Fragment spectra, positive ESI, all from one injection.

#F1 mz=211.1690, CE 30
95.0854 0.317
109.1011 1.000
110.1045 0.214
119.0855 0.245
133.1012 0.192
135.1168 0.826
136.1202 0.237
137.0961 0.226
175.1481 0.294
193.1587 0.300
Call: The ion is C13H23O2+. Retention time: 3.4 min.
Assigned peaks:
- 95.0854 C7H11+ (C6H12O2 lost)
- 109.1011 C8H13+ (C5H10O2 lost)
- 133.1012 C10H13+ (C3H10O2 lost)
- 135.1168 C10H15+ (C3H8O2 lost)
- 137.0961 C9H13O+ (C4H10O lost)
- 175.1481 C13H19+ (2 H2O lost)
- 193.1587 C13H21O+ (H2O lost)

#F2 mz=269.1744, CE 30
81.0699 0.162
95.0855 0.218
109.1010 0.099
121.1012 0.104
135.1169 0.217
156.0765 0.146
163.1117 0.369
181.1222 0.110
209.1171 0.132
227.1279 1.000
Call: The ion is C15H25O4+. Retention time: 3.4 min.
Assigned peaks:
- 81.0699 C6H9+ (C9H16O4 lost)
- 95.0855 C7H11+ (C8H14O4 lost)
- 109.1010 C8H13+ (C7H12O4 lost)
- 121.1012 C9H13+ (C6H12O4 lost)
- 135.1169 C10H15+ (C5H10O4 lost)
- 163.1117 C11H15O+ (C4H10O3 lost)
- 181.1222 C11H17O2+ (C4H8O2 lost)
- 209.1171 C12H17O3+ (C3H8O lost)
- 227.1279 C12H19O4+ (C3H6 lost)

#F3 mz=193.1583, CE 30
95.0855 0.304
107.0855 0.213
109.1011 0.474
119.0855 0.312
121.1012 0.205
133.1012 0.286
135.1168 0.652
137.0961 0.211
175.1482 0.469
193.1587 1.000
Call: The ion is C13H21O+. Co-elutes with F1, which gives this ion as a fragment: possibly formed in the source. Retention time: 3.5 min.
Assigned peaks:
- 95.0855 C7H11+ (C6H10O lost)
- 107.0855 C8H11+ (C5H10O lost)
- 109.1011 C8H13+ (C5H8O lost)
- 119.0855 C9H11+ (C4H10O lost)
- 121.1012 C9H13+ (C4H8O lost)
- 133.1012 C10H13+ (C3H8O lost)
- 135.1168 C10H15+ (C3H6O lost)
- 137.0961 C9H13O+ (C4H8 lost)
- 175.1482 C13H19+ (H2O lost)
- 193.1587 C13H21O+ (precursor)

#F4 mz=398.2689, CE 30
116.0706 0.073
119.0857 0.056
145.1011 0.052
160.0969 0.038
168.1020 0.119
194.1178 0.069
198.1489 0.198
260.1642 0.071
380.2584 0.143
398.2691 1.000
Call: The ion is C25H36NO3+. Retention time: 3.5 min.
Assigned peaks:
- 116.0706 C5H10NO2+
- 119.0857 C9H11+
- 145.1011 C11H13+
- 160.0969 C7H14NO3+
- 168.1020 C9H14NO2+
- 194.1178 C11H16NO2+
- 198.1489 C11H20NO2+
- 260.1642 C16H22NO2+ (C9H14O lost)
- 380.2584 C25H34NO2+ (H2O lost)
- 398.2691 C25H36NO3+ (precursor)

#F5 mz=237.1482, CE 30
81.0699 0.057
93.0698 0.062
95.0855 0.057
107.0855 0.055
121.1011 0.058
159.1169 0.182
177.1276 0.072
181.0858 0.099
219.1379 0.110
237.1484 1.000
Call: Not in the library, but it fragments like 6-Oxocativic acid (CC1=CC(=O)C2C(C)(C)CCCC2(C)C1CCC(C)CC(=O)O) offset by -84.0939 = -C6H12. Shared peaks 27, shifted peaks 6. Formula C14H20O3, [M+H]+. The scaffold is a hypothesis. Retention time: 3.5 min.
Assigned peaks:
- 81.0699 C6H9+ (C8H12O3 lost)
- 93.0698 C7H9+ (C7H12O3 lost)
- 95.0855 C7H11+ (C7H10O3 lost)
- 107.0855 C8H11+ (C6H10O3 lost)
- 121.1011 C9H13+ (C5H8O3 lost)
- 159.1169 C12H15+ (C2H6O3 lost)
- 177.1276 C12H17O+ (C2H4O2 lost)
- 219.1379 C14H19O2+ (H2O lost)
- 237.1484 C14H21O3+ (precursor)

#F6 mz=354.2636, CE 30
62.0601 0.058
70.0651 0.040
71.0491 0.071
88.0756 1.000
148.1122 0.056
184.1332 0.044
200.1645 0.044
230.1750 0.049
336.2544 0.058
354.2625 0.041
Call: C20H36NO4+; most likely C20H35NO4 as [M+H]+. No structure assigned. Retention time: 3.5 min.
Assigned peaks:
- 62.0601 C2H8NO+
- 71.0491 C4H7O+
- 88.0756 C4H10NO+
- 148.1122 C10H14N+
- 184.1332 C10H18NO2+ (C10H18O2 lost)
- 200.1645 C11H22NO2+ (C9H14O2 lost)
- 230.1750 C12H24NO3+ (C8H12O lost)
- 354.2625 C20H36NO4+ (precursor)

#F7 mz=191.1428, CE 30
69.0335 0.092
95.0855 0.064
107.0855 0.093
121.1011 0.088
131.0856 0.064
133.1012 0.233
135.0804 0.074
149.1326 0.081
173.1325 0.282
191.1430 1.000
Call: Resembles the [M+H-H2O]+ spectrum of 1-methyl-4-(6-methylhept-5-en-2-yl)-2,3-dioxabicyclo[2.2.2]oct-5-ene (CC(C)=CCCC(C)C12C=CC(C)(CC1)OO2, m/z 219.1743); the precursor differs by -C2H4. (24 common, 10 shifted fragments) Ion formula C13H19O+. The link is tentative. Retention time: 3.5 min.
Assigned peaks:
- 69.0335 C4H5O+ (C9H14 lost)
- 95.0855 C7H11+ (C6H8O lost)
- 107.0855 C8H11+ (C5H8O lost)
- 121.1011 C9H13+ (C4H6O lost)
- 131.0856 C10H11+ (C3H8O lost)
- 133.1012 C10H13+ (C3H6O lost)
- 135.0804 C9H11O+ (C4H8 lost)
- 149.1326 C11H17+ (C2H2O lost)
- 173.1325 C13H17+ (H2O lost)
- 191.1430 C13H19O+ (precursor)

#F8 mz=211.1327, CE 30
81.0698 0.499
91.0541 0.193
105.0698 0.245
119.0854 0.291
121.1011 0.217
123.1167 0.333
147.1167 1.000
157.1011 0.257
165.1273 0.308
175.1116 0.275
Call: The ion is C12H19O3+. Retention time: 3.5 min.
Assigned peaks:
- 81.0698 C6H9+ (C6H10O3 lost)
- 91.0541 C7H7+ (C5H12O3 lost)
- 105.0698 C8H9+ (C4H10O3 lost)
- 119.0854 C9H11+ (C3H8O3 lost)
- 121.1011 C9H13+ (C3H6O3 lost)
- 123.1167 C9H15+ (C3H4O3 lost)
- 147.1167 C11H15+ (CH2O2 + H2O lost)
- 157.1011 C12H13+ (3 H2O lost)
- 165.1273 C11H17O+ (CH2O2 lost)
- 175.1116 C12H15O+ (2 H2O lost)

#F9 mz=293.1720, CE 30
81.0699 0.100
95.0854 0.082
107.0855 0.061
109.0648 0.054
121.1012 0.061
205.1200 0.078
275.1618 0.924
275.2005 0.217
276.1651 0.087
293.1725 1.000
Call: C15H26NaO4+; most likely C15H26O4 as [M+Na]+. No structure assigned. Retention time: 3.5 min.
Assigned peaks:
- 81.0699 C6H9+
- 95.0854 C7H11+ (C8H15NaO4 lost)
- 107.0855 C8H11+ (C7H15NaO4 lost)
- 109.0648 C7H9O+ (C8H17NaO3 lost)
- 121.1012 C9H13+ (C6H13NaO4 lost)
- 205.1200 C11H18NaO2+ (C4H8O2 lost)
- 275.1618 C15H24NaO3+ (H2O lost)
- 293.1725 C15H26NaO4+ (precursor)

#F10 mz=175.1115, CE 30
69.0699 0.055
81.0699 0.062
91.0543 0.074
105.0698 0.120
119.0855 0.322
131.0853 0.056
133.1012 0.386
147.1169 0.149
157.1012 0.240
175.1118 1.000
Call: The ion is C12H15O+. May be an in-source fragment. Retention time: 3.5 min.
Assigned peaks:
- 69.0699 C5H9+ (C7H6O lost)
- 81.0699 C6H9+ (C6H6O lost)
- 91.0543 C7H7+ (C5H8O lost)
- 105.0698 C8H9+ (C4H6O lost)
- 119.0855 C9H11+ (C3H4O lost)
- 131.0853 C10H11+ (C2H4O lost)
- 133.1012 C10H13+ (C2H2O lost)
- 147.1169 C11H15+ (CO lost)
- 157.1012 C12H13+ (H2O lost)
- 175.1118 C12H15O+ (precursor)

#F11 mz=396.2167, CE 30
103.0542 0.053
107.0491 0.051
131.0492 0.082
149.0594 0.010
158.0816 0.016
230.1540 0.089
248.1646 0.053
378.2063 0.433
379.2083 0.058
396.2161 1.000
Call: Ion formula probably C24H30NO4+. Retention time: 3.5 min.
Assigned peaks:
- 103.0542 C8H7+
- 107.0491 C7H7O+
- 131.0492 C9H7O+
- 230.1540 C15H20NO+ (C9H10O3 lost)
- 248.1646 C15H22NO2+ (C9H8O2 lost)
- 378.2063 C24H28NO3+ (H2O lost)
- 396.2161 C24H30NO4+ (precursor)

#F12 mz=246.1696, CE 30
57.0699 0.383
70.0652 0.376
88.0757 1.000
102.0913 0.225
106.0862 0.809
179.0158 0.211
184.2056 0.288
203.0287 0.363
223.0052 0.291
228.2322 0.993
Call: The ion is C12H24NO4+. Another ion of the same compound would help confirm this. Retention time: 3.5 min.
Assigned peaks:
- 57.0699 C4H9+ (C8H15NO4 lost)

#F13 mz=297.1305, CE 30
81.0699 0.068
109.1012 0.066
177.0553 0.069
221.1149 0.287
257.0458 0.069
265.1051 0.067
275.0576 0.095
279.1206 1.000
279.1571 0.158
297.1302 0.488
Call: C13H22NaO6+; most likely C13H22O6 as [M+Na]+. No structure assigned. Retention time: 3.5 min.
Assigned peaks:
- 81.0699 C6H9+
- 109.1012 C8H13+ (C5H9NaO6 lost)
- 177.0553 C10H9O3+ (C3H13NaO3 lost)
- 221.1149 C11H18NaO3+ (C2H4O3 lost)
- 265.1051 C12H18NaO5+ (CH4O lost)
- 279.1206 C13H20NaO5+ (H2O lost)
- 297.1302 C13H22NaO6+ (precursor)

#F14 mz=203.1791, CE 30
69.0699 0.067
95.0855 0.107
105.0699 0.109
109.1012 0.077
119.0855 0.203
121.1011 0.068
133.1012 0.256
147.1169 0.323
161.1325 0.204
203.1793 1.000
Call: The ion is C15H23+. Retention time: 3.6 min.
Assigned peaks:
- 69.0699 C5H9+ (C10H14 lost)
- 95.0855 C7H11+ (C8H12 lost)
- 105.0699 C8H9+ (C7H14 lost)
- 109.1012 C8H13+ (C7H10 lost)
- 119.0855 C9H11+ (C6H12 lost)
- 121.1011 C9H13+ (C6H10 lost)
- 133.1012 C10H13+ (C5H10 lost)
- 147.1169 C11H15+ (C4H8 lost)
- 161.1325 C12H17+ (C3H6 lost)
- 203.1793 C15H23+ (precursor)

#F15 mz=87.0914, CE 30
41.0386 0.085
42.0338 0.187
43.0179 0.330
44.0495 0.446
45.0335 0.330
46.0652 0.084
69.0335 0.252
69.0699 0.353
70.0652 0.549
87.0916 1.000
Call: The ion is C4H11N2+. Retention time: 3.6 min.
Assigned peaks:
- 41.0386 C3H5+ (CH6N2 lost)
- 42.0338 C2H4N+ (C2H7N lost)
- 44.0495 C2H6N+ (C2H5N lost)
- 46.0652 C2H8N+ (C2H3N lost)
- 70.0652 C4H8N+ (NH3 lost)
- 87.0916 C4H11N2+ (precursor)

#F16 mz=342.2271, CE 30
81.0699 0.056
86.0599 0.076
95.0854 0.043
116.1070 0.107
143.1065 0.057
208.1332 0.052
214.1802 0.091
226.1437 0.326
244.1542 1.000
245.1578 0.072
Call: Ion formula probably C18H32NO5+. Retention time: 3.6 min.
Assigned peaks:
- 81.0699 C6H9+
- 86.0599 C4H8NO+
- 95.0854 C7H11+
- 116.1070 C6H14NO+
- 143.1065 C8H15O2+ (C10H17NO3 lost)
- 208.1332 C12H18NO2+ (C6H14O3 lost)
- 214.1802 C12H24NO2+ (C6H8O3 lost)
- 226.1437 C12H20NO3+ (C6H12O2 lost)
- 244.1542 C12H22NO4+ (C6H10O lost)

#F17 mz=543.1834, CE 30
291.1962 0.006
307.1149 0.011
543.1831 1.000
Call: The ion is C26H32NaO11+. Retention time: 3.6 min.
Assigned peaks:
- 291.1962 C18H27O3+
- 307.1149 C14H20NaO6+
- 543.1831 C26H32NaO11+ (precursor)

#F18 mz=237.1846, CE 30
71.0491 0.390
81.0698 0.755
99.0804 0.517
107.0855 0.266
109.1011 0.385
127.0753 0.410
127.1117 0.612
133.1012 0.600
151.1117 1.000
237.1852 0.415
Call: The ion is C15H25O2+. Retention time: 3.6 min.
Assigned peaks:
- 71.0491 C4H7O+ (C11H18O lost)
- 81.0698 C6H9+ (C9H16O2 lost)
- 99.0804 C6H11O+ (C9H14O lost)
- 107.0855 C8H11+ (C7H14O2 lost)
- 109.1011 C8H13+ (C7H12O2 lost)
- 127.0753 C7H11O2+ (C8H14 lost)
- 127.1117 C8H15O+ (C7H10O lost)
- 133.1012 C10H13+ (C5H12O2 lost)
- 151.1117 C10H15O+ (C5H10O lost)
- 237.1852 C15H25O2+ (precursor)

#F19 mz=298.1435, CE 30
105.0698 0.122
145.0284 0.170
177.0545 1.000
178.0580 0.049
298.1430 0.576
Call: The ion is C18H20NO3+. Class: Cinnamic acids and derivatives. Retention time: 3.6 min.
Assigned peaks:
- 105.0698 C8H9+ (C10H11NO3 lost)
- 145.0284 C9H5O2+ (C9H15NO lost)
- 177.0545 C10H9O3+ (C8H11N lost)
- 298.1430 C18H20NO3+ (precursor)

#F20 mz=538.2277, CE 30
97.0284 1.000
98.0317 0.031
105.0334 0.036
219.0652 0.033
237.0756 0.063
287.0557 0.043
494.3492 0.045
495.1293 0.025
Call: C26H36NO11+; most likely C26H32O11 as [M+NH4]+. No structure assigned. Class: Organooxygen compounds. Retention time: 3.6 min.
Assigned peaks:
- 97.0284 C5H5O2+
- 237.0756 C12H13O5+
- 287.0557 C15H11O6+
Possible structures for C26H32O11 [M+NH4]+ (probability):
- O=C(OCC1(O)COC(OC2C(OCCc3ccccc3)OC(CO)C(O)C2O)C1O)c1ccccc1 (in silico) (0.07)
- O=C(OCC1(O)COC(OCC2OC(OCCc3ccccc3)C(O)C(O)C2O)C1O)c1ccccc1 (in silico) (0.04)
- something else (0.89)

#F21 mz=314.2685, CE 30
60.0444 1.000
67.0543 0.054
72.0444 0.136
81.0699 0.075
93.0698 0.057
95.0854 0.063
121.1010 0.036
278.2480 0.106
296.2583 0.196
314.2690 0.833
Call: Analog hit: 3-hydroxyhexadecanoyl glycine | CCCCCCCCCCCCCC(O)CC(=O)NCC(=O)O | [M+H]+ | delta -15.9949 | -O. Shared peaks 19, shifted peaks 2. Formula C18H35NO3, [M+H]+. Probably one oxygen fewer (a deoxy form); the site is not known. The scaffold is a hypothesis. Retention time: 3.6 min.
Assigned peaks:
- 60.0444 C2H6NO+
- 67.0543 C5H7+
- 81.0699 C6H9+
- 93.0698 C7H9+
- 95.0854 C7H11+
- 121.1010 C9H13+ (C9H23NO3 lost)
- 296.2583 C18H34NO2+ (H2O lost)
- 314.2690 C18H36NO3+ (precursor)

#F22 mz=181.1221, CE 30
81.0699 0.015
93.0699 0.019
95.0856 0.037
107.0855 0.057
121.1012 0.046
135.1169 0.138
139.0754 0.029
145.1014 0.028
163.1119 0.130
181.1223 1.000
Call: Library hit: Dihydroactinidiolide; C11H16O2; [M+H]+; C1CCC(C)(C)C2=CC(=O)OC12C. Compound class: Organoheterocyclic compounds > Benzofurans. Retention time: 3.7 min.
Assigned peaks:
- 81.0699 C6H9+ (C5H8O2 lost)
- 93.0699 C7H9+ (C4H8O2 lost)
- 95.0856 C7H11+ (C4H6O2 lost)
- 107.0855 C8H11+ (C3H6O2 lost)
- 121.1012 C9H13+ (C2H4O2 lost)
- 135.1169 C10H15+ (CH2O2 lost)
- 139.0754 C8H11O2+ (C3H6 lost)
- 145.1014 C11H13+ (2 H2O lost)
- 163.1119 C11H15O+ (H2O lost)
- 181.1223 C11H17O2+ (precursor)

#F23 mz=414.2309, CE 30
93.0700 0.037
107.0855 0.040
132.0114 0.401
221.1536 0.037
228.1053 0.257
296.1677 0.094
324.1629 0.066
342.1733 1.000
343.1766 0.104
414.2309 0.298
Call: C21H36NO5S+; most likely C21H35NO5S as [M+H]+. No structure assigned. Retention time: 3.7 min.
Assigned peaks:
- 132.0114 C4H6NO2S+
- 228.1053 C11H18NO2S+ (C10H18O3 lost)
- 296.1677 C16H26NO2S+ (C5H10O3 lost)
- 324.1629 C17H26NO3S+ (C4H10O2 lost)
- 342.1733 C17H28NO4S+ (C4H8O lost)
- 414.2309 C21H36NO5S+ (precursor)

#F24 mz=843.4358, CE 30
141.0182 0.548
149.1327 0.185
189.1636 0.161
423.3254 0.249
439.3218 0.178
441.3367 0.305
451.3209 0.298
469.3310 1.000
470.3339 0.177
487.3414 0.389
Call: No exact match. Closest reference: Hexopyranose, 1-O-[(3beta,5xi,9xi)-3-(hexopyranuronosyloxy)-23,24-dihydroxy-28-oxoolean-12-en-28-yl]-, CC1(C)CCC2(C(=O)OC3OC(CO)C(O)C(O)C3O)CCC3(C)C(=CCC4C5(C)CCC(OC6OC(C(=O)O)C(O)C(O)C6O)C(CO)(CO)C5CCC43C)C2C1 ([M+H]+ 827.4424), shifted by +15.9949 (+O). 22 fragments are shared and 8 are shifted. Ion C42H67O17+, neutral C42H66O17. The scaffold is a hypothesis. Retention time: 3.7 min.
Assigned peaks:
- 141.0182 C6H5O4+
- 149.1327 C11H17+
- 189.1636 C14H21+
- 423.3254 C29H43O2+
- 439.3218 C29H43O3+
- 441.3367 C29H45O3+
- 451.3209 C30H43O3+
- 469.3310 C30H45O4+
- 487.3414 C30H47O5+

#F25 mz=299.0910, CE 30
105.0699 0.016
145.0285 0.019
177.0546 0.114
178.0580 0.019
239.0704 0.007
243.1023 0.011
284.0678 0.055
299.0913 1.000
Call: C17H15O5+; most likely C17H14O5 as [M+H]+. No structure assigned. Retention time: 3.7 min.
Assigned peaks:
- 105.0699 C8H9+ (C9H6O5 lost)
- 145.0285 C9H5O2+ (C8H10O3 lost)
- 177.0546 C10H9O3+ (C7H6O2 lost)
- 239.0704 C15H11O3+ (C2H4O2 lost)
- 243.1023 C15H15O3+ (C2O2 lost)
- 284.0678 C16H12O5+•
- 299.0913 C17H15O5+ (precursor)

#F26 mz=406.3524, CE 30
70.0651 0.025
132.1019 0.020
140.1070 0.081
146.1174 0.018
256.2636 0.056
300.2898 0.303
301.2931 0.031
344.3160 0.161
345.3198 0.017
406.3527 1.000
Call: The ion is C22H48NO5+. Class: Organonitrogen compounds. Retention time: 3.7 min.
Assigned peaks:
- 70.0651 C4H8N+
- 132.1019 C6H14NO2+
- 140.1070 C8H14NO+
- 146.1174 C7H16NO2+
- 256.2636 C16H34NO+ (C6H14O4 lost)
- 300.2898 C18H38NO2+ (C4H10O3 lost)
- 344.3160 C20H42NO3+ (C2H6O2 lost)
- 406.3527 C22H48NO5+ (precursor)

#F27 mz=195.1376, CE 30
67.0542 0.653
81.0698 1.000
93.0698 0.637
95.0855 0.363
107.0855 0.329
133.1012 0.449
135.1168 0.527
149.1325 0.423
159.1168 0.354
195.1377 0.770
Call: The ion is C12H19O2+. Retention time: 3.7 min.
Assigned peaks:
- 67.0542 C5H7+ (C7H12O2 lost)
- 81.0698 C6H9+ (C6H10O2 lost)
- 93.0698 C7H9+ (C5H10O2 lost)
- 95.0855 C7H11+ (C5H8O2 lost)
- 107.0855 C8H11+ (C4H8O2 lost)
- 133.1012 C10H13+ (C2H6O2 lost)
- 135.1168 C10H15+ (C2H4O2 lost)
- 149.1325 C11H17+ (CH2O2 lost)
- 159.1168 C12H15+ (2 H2O lost)
- 195.1377 C12H19O2+ (precursor)

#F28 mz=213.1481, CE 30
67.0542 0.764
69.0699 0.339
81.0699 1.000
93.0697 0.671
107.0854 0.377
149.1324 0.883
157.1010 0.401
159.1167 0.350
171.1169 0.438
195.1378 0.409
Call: Precursor ion composition C12H21O3+; no structure assigned. Retention time: 3.7 min.
Assigned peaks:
- 67.0542 C5H7+ (C7H14O3 lost)
- 69.0699 C5H9+ (C7H12O3 lost)
- 81.0699 C6H9+ (C6H12O3 lost)
- 93.0697 C7H9+ (C5H12O3 lost)
- 107.0854 C8H11+ (C4H10O3 lost)
- 149.1324 C11H17+ (CH2O2 + H2O lost)
- 159.1167 C12H15+ (3 H2O lost)
- 195.1378 C12H19O2+ (H2O lost)

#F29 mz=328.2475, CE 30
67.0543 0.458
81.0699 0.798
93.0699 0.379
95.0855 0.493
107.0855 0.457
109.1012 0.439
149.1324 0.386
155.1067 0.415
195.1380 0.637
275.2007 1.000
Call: The ion is C18H34NO4+. Retention time: 3.7 min.
Assigned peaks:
- 67.0543 C5H7+
- 81.0699 C6H9+
- 93.0699 C7H9+
- 95.0855 C7H11+
- 107.0855 C8H11+
- 109.1012 C8H13+
- 149.1324 C11H17+ (C7H17NO4 lost)
- 155.1067 C9H15O2+ (C9H19NO2 lost)
- 195.1380 C12H19O2+ (C6H15NO2 lost)
- 275.2007 C18H27O2+ (2 H2O + NH3 lost)

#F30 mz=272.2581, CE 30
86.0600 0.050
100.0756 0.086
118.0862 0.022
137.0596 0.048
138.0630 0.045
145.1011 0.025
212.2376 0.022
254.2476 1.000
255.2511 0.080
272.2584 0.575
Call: C16H34NO2+; most likely C16H33NO2 as [M+H]+. No structure assigned. Retention time: 3.8 min.
Assigned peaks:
- 86.0600 C4H8NO+ (C12H26O lost)
- 100.0756 C5H10NO+ (C11H24O lost)
- 254.2476 C16H32NO+ (H2O lost)
- 272.2584 C16H34NO2+ (precursor)
Possible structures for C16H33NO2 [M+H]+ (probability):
- CCCCCCCCCCCCN1CCOC(O)C1 (in silico) (0.11)
- something else (0.89)

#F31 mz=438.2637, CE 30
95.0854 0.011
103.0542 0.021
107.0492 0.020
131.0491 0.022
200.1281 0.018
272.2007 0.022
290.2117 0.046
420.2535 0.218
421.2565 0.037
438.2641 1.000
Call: Ion formula probably C27H36NO4+. Retention time: 3.8 min.
Assigned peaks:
- 95.0854 C7H11+
- 103.0542 C8H7+
- 107.0492 C7H7O+
- 131.0491 C9H7O+
- 200.1281 C10H18NO3+
- 272.2007 C18H26NO+ (C9H10O3 lost)
- 290.2117 C18H28NO2+ (C9H8O2 lost)
- 420.2535 C27H34NO3+ (H2O lost)
- 438.2641 C27H36NO4+ (precursor)

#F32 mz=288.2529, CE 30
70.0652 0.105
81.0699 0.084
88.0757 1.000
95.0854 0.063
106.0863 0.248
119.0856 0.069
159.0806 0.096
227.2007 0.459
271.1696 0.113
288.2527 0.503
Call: Formula C16H33NO3, ion [M+H]+. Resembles Lauryl diethanolamide (CCCCCCCCCCCC(=O)N(CCO)CCO) but not peak for peak; possibly an isomer. Branching and double-bond position are not determined by this spectrum. Belongs to Fatty Acyls. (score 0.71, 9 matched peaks). Retention time: 3.8 min.
Assigned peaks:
- 70.0652 C4H8N+
- 81.0699 C6H9+
- 88.0757 C4H10NO+
- 95.0854 C7H11+ (C9H23NO3 lost)
- 106.0863 C4H12NO2+ (C12H22O lost)
- 227.2007 C14H27O2+ (C2H7NO lost)
- 288.2527 C16H34NO3+ (precursor)

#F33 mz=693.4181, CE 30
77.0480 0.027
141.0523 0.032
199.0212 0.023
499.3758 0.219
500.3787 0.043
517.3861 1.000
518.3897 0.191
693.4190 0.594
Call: C36H62NaO11+; most likely C36H62O11 as [M+Na]+. No structure assigned. Retention time: 3.9 min.
Assigned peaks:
- 499.3758 C30H52NaO4+ (C6H10O7 lost)
- 517.3861 C30H54NaO5+ (C6H8O6 lost)
- 693.4190 C36H62NaO11+ (precursor)

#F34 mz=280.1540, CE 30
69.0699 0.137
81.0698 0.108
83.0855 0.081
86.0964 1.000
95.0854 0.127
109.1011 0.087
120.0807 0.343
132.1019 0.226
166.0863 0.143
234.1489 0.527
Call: Level 3: related to the [M+H]+ ion of Phe-C6:0, CCCCCC(=O)NC(Cc1ccccc1)C(=O)O, with +O (+15.9949 Da). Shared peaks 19, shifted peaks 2. Likely C15H21NO4, observed as [M+H]+. The scaffold is a hypothesis. Retention time: 3.9 min.
Assigned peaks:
- 69.0699 C5H9+
- 81.0698 C6H9+ (C9H13NO4 lost)
- 83.0855 C6H11+ (C9H11NO4 lost)
- 86.0964 C5H12N+ (C10H10O4 lost)
- 95.0854 C7H11+ (C8H11NO4 lost)
- 109.1011 C8H13+ (C7H9NO4 lost)
- 120.0807 C8H10N+ (C7H12O4 lost)
- 132.1019 C6H14NO2+ (C9H8O2 lost)
- 166.0863 C9H12NO2+ (C6H10O2 lost)
- 234.1489 C14H20NO2+ (CH2O2 lost)

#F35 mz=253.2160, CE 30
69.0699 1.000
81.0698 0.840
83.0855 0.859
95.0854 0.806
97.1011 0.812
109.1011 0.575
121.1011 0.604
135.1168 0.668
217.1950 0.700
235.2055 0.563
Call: The ion is C16H29O2+. Class: Fatty Acyls. Retention time: 3.9 min.
Assigned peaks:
- 69.0699 C5H9+ (C11H20O2 lost)
- 81.0698 C6H9+ (C10H20O2 lost)
- 83.0855 C6H11+ (C10H18O2 lost)
- 95.0854 C7H11+ (C9H18O2 lost)
- 97.1011 C7H13+ (C9H16O2 lost)
- 109.1011 C8H13+ (C8H16O2 lost)
- 121.1011 C9H13+ (C7H16O2 lost)
- 135.1168 C10H15+ (C6H14O2 lost)
- 217.1950 C16H25+ (2 H2O lost)
- 235.2055 C16H27O+ (H2O lost)

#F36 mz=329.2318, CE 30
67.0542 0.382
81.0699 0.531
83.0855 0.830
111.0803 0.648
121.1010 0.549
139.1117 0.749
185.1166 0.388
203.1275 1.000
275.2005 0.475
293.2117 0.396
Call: The ion is C18H33O5+. Retention time: 3.9 min.
Assigned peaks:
- 67.0542 C5H7+
- 81.0699 C6H9+
- 83.0855 C6H11+
- 111.0803 C7H11O+
- 121.1010 C9H13+
- 139.1117 C9H15O+ (C9H18O4 lost)
- 185.1166 C10H17O3+ (C8H16O2 lost)
- 203.1275 C10H19O4+ (C8H14O lost)
- 275.2005 C18H27O2+ (3 H2O lost)
- 293.2117 C18H29O3+ (2 H2O lost)

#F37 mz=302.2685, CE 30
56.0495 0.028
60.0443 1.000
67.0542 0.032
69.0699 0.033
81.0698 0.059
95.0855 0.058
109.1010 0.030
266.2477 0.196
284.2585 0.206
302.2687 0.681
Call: C17H36NO3+; most likely C17H35NO3 as [M+H]+. No structure assigned. Retention time: 3.9 min.
Assigned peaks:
- 60.0443 C2H6NO+
- 81.0698 C6H9+
- 95.0855 C7H11+
- 266.2477 C17H32NO+ (2 H2O lost)
- 284.2585 C17H34NO2+ (H2O lost)
- 302.2687 C17H36NO3+ (precursor)

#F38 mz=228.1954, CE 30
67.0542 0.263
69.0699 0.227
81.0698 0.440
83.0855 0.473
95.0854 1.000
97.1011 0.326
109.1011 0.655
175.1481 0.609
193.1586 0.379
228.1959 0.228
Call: The ion is C13H26NO2+. Class: Fatty Acyls. Retention time: 3.9 min.
Assigned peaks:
- 67.0542 C5H7+ (C8H19NO2 lost)
- 69.0699 C5H9+ (C8H17NO2 lost)
- 81.0698 C6H9+ (C7H17NO2 lost)
- 83.0855 C6H11+ (C7H15NO2 lost)
- 95.0854 C7H11+ (C6H15NO2 lost)
- 97.1011 C7H13+ (C6H13NO2 lost)
- 109.1011 C8H13+ (C5H13NO2 lost)
- 175.1481 C13H19+ (2 H2O + NH3 lost)
- 193.1586 C13H21O+ (H2O + NH3 lost)
- 228.1959 C13H26NO2+ (precursor)

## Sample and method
Species: Medicago sativa (alfalfa silage)
Acquired on: Thermo Orbitrap Exploris 120
Run details: material: alfalfa silage; treatment: Lactiplantibacillus plantarum BX62 inoculation; method: positive mode; chromatography: Reversed phase; Phenomenex Kinetex HILIC (50 x 2.1 mm, 2.6 μm); sample source: BX62 Silage; factor: BX62 inoculation
Study: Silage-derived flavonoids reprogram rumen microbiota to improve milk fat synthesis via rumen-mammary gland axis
